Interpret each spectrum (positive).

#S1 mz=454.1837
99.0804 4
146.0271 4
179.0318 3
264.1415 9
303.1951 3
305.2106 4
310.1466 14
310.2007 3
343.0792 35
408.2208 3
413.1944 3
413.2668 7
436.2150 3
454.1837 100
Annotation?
No confident match or formula. Retention time: 4.0 min.

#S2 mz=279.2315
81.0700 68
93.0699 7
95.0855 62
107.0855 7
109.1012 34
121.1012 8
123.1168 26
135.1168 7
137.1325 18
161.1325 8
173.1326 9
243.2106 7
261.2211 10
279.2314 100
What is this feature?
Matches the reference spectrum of FA 18:3: C18H30O2, ion [M+H]+. Retention time: 4.3 min.
Peaks:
81.0700 C6H9+
93.0699 C7H9+
95.0855 C7H11+
107.0855 C8H11+
109.1012 C8H13+
121.1012 C9H13+
123.1168 C9H15+
135.1168 C10H15+
137.1325 C10H17+
161.1325 C12H17+
243.2106 C18H27+
261.2211 C18H29O+
279.2314 C18H31O2+ precursor

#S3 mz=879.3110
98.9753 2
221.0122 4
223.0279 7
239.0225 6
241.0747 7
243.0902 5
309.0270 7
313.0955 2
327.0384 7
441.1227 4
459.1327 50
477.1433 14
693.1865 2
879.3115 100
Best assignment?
No confident match or formula. Retention time: 3.8 min.

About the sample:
Sample origin: Methylobacter tundripaludum
Instrument: Q-Exactive
Preparation in this study: Q-Exactive LC-MS/MS with collision energy 15 or stepped; HPLC fractions of extract re-analysed.
This injection: method: stepped collision energy
Study: Methylobacter Natural Product Discovery
